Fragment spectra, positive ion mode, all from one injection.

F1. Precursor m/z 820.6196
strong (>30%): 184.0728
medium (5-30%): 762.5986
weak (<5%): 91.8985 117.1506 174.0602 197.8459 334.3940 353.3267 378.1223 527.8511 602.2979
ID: [M+H]+ of PC O-40:6, C48H86NO7P (rule-based lipid annotation).
Fragment ions: 184.0728 C5H15NO4P+

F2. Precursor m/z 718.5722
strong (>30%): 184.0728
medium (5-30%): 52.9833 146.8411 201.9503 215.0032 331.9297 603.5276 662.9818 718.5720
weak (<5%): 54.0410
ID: [M+H]+ of PC O-32:1, C40H80NO7P (rule-based lipid annotation).
Fragment ions: 184.0728 C5H15NO4P+; 718.5720 precursor

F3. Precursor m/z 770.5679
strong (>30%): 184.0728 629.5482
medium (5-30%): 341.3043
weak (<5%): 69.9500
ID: Ion formula C43H81NO8P+; adduct and structure open. Likely class: Glycerophospholipids.
Fragment ions: 184.0728 C5H15NO4P+; 341.3043 C21H41O3+; 629.5482 C41H73O4+

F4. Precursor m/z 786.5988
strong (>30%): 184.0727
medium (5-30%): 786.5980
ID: Level 3: PC 36:2 | C44H84NO8P | [M+H]+. Only the total of carbons and double bonds is known.
Fragment ions: 184.0727 C5H15NO4P+; 786.5980 precursor

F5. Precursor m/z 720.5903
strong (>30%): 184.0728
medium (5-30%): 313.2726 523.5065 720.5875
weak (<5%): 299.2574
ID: ether phosphatidylcholine; PC O-32:0; C40H82NO7P; [M+H]+.
Fragment ions: 184.0728 C5H15NO4P+; 313.2726 C19H37O3+; 523.5065 C34H67O3+; 720.5875 precursor

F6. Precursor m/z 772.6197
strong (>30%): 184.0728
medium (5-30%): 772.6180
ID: C44H87NO7P+; most likely C44H86NO7P as [M+H]+. No structure assigned. Likely class: Glycerophospholipids.
Fragment ions: 184.0728 C5H15NO4P+; 772.6180 precursor

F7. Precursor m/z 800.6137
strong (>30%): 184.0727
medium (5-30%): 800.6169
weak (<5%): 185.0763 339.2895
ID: Ion formula C45H87NO8P+; adduct and structure open. Likely class: Glycerophospholipids.
Fragment ions: 184.0727 C5H15NO4P+; 800.6169 precursor

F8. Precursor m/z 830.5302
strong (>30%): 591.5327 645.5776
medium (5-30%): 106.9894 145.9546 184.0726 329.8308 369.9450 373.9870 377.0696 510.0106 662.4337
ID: No annotation.

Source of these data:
Organism: Homo sapiens
Acquired on: Thermo Q Exactive Orbitrap
Preparation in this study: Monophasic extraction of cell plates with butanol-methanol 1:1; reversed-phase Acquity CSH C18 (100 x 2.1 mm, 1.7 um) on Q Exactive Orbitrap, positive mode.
Strain: CWR22res
Genotype: THEM6 overexpression
Extract: butanol-methanol 1:1
Material: prostate cancer cells
Sample: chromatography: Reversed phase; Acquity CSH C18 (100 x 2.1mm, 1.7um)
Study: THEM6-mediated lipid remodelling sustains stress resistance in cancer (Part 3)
